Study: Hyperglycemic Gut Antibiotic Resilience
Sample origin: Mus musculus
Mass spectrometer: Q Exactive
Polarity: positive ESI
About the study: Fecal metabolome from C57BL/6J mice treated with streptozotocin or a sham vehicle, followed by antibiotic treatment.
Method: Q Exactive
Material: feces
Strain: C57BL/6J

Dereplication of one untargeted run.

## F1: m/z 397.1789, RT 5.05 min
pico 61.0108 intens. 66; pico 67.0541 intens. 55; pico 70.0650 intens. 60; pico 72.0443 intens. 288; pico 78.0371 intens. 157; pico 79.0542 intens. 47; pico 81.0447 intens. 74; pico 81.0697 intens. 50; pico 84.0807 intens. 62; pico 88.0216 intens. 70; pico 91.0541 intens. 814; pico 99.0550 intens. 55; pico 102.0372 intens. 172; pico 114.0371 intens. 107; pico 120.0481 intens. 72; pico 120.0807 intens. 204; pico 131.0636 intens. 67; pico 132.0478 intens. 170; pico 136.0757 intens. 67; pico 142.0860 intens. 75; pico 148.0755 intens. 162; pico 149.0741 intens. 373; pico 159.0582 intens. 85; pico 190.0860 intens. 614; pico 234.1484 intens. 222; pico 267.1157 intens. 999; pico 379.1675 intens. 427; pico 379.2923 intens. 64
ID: C19H29N2O5S+; most likely C19H28N2O5S as [M+H]+. No structure assigned. Estimated probability 0.95.
Ranked candidates for C19H28N2O5S [M+H]+: CC(C)(CO)C(O)C(=O)NCCC(=O)NCCSC(=O)Cc1ccccc1 (in silico) (21%); other (79%)
Peak assignments: m/z 61.0108 C2H5S+; m/z 67.0541 C5H7+; m/z 70.0650 C4H8N+; m/z 72.0443 C3H6NO+; m/z 78.0371 C2H8NS+; m/z 79.0542 C6H7+; m/z 81.0447 C4H5N2+; m/z 81.0697 C6H9+; m/z 84.0807 C5H10N+; m/z 88.0216 C3H6NS+; m/z 91.0541 C7H7+; m/z 99.0550 C4H7N2O+; m/z 102.0372 C4H8NS+; m/z 114.0371 C5H8NS+; m/z 120.0481 C4H10NOS+; m/z 120.0807 C8H10N+; m/z 131.0636 C5H11N2S+; m/z 132.0478 C5H10NOS+; m/z 136.0757 C8H10NO+; m/z 142.0860 C7H12NO2+; m/z 148.0755 C9H10NO+; m/z 149.0741 C5H13N2OS+; m/z 159.0582 C6H11N2OS+; m/z 190.0860 C11H12NO2+; m/z 234.1484 C14H20NO2+ loss of C5H9NO3S; m/z 267.1157 C13H19N2O2S+ loss of C6H10O3; m/z 379.1675 C19H27N2O4S+ loss of H2O

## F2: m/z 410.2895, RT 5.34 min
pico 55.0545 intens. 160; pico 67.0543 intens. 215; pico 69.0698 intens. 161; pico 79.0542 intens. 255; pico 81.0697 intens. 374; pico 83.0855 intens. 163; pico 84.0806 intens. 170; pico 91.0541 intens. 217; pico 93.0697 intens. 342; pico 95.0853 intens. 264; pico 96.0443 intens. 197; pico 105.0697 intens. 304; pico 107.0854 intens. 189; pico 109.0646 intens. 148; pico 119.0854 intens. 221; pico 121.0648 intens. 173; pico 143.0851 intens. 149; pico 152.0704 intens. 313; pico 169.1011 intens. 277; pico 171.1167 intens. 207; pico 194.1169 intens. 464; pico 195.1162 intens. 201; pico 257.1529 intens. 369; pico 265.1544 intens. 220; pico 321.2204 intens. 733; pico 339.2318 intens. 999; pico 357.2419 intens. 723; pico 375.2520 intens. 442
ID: Composition C23H40NO5+; not identified further. Estimated probability 0.95.
Peak assignments: m/z 55.0545 C4H7+; m/z 67.0543 C5H7+; m/z 69.0698 C5H9+; m/z 79.0542 C6H7+; m/z 81.0697 C6H9+; m/z 83.0855 C6H11+; m/z 91.0541 C7H7+; m/z 93.0697 C7H9+; m/z 95.0853 C7H11+; m/z 105.0697 C8H9+; m/z 107.0854 C8H11+; m/z 109.0646 C7H9O+; m/z 119.0854 C9H11+; m/z 121.0648 C8H9O+; m/z 143.0851 C11H11+; m/z 152.0704 C8H10NO2+; m/z 169.1011 C13H13+; m/z 171.1167 C13H15+; m/z 194.1169 C11H16NO2+; m/z 195.1162 C15H15+; m/z 321.2204 C23H29O+ loss of H11NO4; m/z 339.2318 C23H31O2+ loss of H9NO3; m/z 357.2419 C23H33O3+ loss of 2 H2O + NH3; m/z 375.2520 C23H35O4+ loss of H2O + NH3

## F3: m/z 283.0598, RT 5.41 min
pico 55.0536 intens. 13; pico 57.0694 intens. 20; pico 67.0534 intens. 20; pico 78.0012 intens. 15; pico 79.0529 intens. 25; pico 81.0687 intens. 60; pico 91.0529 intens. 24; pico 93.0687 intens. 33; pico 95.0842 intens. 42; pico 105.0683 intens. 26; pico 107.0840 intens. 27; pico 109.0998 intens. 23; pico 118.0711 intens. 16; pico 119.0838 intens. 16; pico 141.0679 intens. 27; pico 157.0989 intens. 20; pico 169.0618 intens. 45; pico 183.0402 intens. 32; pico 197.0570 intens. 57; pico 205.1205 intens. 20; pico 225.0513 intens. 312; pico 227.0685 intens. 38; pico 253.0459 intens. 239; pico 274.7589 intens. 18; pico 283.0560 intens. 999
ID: No confident match or formula.

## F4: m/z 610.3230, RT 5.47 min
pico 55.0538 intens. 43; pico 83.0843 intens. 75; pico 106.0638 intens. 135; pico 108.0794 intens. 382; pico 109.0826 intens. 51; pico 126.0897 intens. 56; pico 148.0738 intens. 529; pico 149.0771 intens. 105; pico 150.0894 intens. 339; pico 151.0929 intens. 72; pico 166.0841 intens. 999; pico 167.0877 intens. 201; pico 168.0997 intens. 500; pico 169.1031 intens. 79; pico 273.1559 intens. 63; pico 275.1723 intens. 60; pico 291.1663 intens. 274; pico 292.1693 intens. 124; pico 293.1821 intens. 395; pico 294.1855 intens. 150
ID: C31H39F3N9O+ fits the precursor and fragments; [M+H]+ of C31H38F3N9O. Structure not assigned.
Peak assignments: m/z 55.0538 C4H7+

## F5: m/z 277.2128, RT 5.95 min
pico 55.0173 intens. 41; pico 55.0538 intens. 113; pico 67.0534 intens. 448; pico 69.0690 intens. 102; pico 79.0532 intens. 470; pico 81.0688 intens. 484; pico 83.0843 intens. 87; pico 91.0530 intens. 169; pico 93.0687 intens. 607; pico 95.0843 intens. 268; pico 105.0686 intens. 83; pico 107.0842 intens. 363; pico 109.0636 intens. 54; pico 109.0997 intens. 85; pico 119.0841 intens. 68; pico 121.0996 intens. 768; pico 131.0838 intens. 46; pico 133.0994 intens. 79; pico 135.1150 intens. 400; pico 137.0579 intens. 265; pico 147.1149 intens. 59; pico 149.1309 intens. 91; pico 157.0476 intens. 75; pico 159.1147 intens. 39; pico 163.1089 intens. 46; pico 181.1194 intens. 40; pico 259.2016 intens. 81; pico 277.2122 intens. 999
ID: Level 4: C16H30NaO2+.
Peak assignments: m/z 55.0173 C3H3O+; m/z 55.0538 C4H7+; m/z 67.0534 C5H7+; m/z 69.0690 C5H9+; m/z 79.0532 C6H7+ loss of C10H23NaO2; m/z 81.0688 C6H9+ loss of C10H21NaO2; m/z 91.0530 C7H7+ loss of C9H23NaO2; m/z 93.0687 C7H9+ loss of C9H21NaO2; m/z 109.0636 C7H9O+ loss of C9H21NaO; m/z 137.0579 C6H10NaO2+ loss of C10H20; m/z 163.1089 C9H16NaO+ loss of C7H14O; m/z 181.1194 C9H18NaO2+ loss of C7H12; m/z 259.2016 C16H28NaO+ loss of H2O; m/z 277.2122 C16H30NaO2+ precursor

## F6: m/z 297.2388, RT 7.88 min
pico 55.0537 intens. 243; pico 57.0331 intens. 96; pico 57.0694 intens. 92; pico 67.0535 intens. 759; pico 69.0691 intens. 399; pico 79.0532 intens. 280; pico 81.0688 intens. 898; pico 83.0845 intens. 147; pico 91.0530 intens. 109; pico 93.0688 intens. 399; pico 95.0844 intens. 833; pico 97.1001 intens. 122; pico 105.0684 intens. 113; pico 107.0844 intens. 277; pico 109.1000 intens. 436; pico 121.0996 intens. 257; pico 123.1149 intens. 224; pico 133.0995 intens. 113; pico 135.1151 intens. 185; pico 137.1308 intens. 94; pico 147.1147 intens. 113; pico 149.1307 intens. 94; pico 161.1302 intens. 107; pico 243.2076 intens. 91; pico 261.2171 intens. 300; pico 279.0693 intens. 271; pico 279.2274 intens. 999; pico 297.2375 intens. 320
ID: The ion is best explained as C16H34NaO3+.
Peak assignments: m/z 55.0537 C4H7+; m/z 57.0331 C3H5O+; m/z 57.0694 C4H9+; m/z 67.0535 C5H7+; m/z 69.0691 C5H9+; m/z 79.0532 C6H7+; m/z 81.0688 C6H9+; m/z 83.0845 C6H11+; m/z 93.0688 C7H9+; m/z 95.0844 C7H11+; m/z 97.1001 C7H13+; m/z 107.0844 C8H11+ loss of C8H23NaO3; m/z 109.1000 C8H13+ loss of C8H21NaO3; m/z 279.2274 C16H32NaO2+ loss of H2O; m/z 297.2375 C16H34NaO3+ precursor

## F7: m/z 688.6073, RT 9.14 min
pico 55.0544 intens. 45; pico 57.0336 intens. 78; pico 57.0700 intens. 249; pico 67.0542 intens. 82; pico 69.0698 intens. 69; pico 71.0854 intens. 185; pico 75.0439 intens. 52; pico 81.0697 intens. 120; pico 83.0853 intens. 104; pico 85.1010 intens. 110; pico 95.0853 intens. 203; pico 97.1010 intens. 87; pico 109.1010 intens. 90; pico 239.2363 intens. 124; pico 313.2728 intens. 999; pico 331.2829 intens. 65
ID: C40H82NO7+; most likely C40H78O7 as [M+NH4]+. No structure assigned. Class: Glycerolipids. Estimated probability 0.91.
Ranked candidates for C40H78O7 [M+NH4]+: CCCCCCCCCCCCCCCCCC(=O)OCC(O)COCC(O)COC(=O)CCCCCCCCCCCCCCC (in silico) (6%); CCCCCCCCCCCCCCCCCC(=O)OCC(COC(=O)CCCCCCCCCCCCCCC)OCC(O)CO (4%); CCCCCCCCCCCCCCCCCC(=O)OCC(CO)OC(CO)COC(=O)CCCCCCCCCCCCCCC (4%); other (86%)
Peak assignments: m/z 55.0544 C4H7+; m/z 57.0336 C3H5O+; m/z 57.0700 C4H9+; m/z 67.0542 C5H7+; m/z 69.0698 C5H9+; m/z 71.0854 C5H11+; m/z 75.0439 C3H7O2+; m/z 81.0697 C6H9+; m/z 83.0853 C6H11+; m/z 85.1010 C6H13+; m/z 95.0853 C7H11+; m/z 97.1010 C7H13+; m/z 109.1010 C8H13+; m/z 239.2363 C16H31O+; m/z 313.2728 C19H37O3+; m/z 331.2829 C19H39O4+

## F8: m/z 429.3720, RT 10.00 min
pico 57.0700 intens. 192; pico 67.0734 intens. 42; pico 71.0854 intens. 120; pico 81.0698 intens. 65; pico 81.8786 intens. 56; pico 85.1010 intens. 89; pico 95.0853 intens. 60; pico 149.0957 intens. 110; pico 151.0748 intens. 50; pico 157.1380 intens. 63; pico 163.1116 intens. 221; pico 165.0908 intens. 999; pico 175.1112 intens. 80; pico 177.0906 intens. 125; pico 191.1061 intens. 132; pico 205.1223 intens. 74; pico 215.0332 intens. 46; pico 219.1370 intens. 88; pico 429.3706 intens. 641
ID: Composition C29H49O2+; not identified further. Class: Prenol lipids. Estimated probability 0.99.
Ranked candidates: Cc1c(C)c2c(c(C)c1O)C=CC(C)(CCCC(C)CCCC(C)CCCC(C)C)O2 as [M+H]+ (12%); Tocopherylquinone, CC1=C(C)C(=O)C(CCC(C)(O)CCCC(C)CCCC(C)CCCC(C)C)=C(C)C1=O as [M+H-H2O]+ (9%); Cc1c(C)c2c(c(C)c1O)CCC(C)(CCCC(C)CCCC(C)CCCC(C)(C)O)O2 as [M+H-H2O]+ (4%); 13-hydroxy-alpha-tocopherol, Cc1c(C)c2c(c(C)c1O)CCC(C)(CCCC(C)CCCC(C)CCCC(C)CO)O2 as [M+H-H2O]+ (3%); other (72%)
Peak assignments: m/z 57.0700 C4H9+; m/z 71.0854 C5H11+; m/z 81.0698 C6H9+; m/z 85.1010 C6H13+; m/z 95.0853 C7H11+; m/z 149.0957 C10H13O+; m/z 151.0748 C9H11O2+; m/z 163.1116 C11H15O+; m/z 165.0908 C10H13O2+; m/z 175.1112 C12H15O+; m/z 177.0906 C11H13O2+; m/z 191.1061 C12H15O2+; m/z 205.1223 C13H17O2+; m/z 219.1370 C14H19O2+; m/z 429.3706 C29H49O2+ precursor
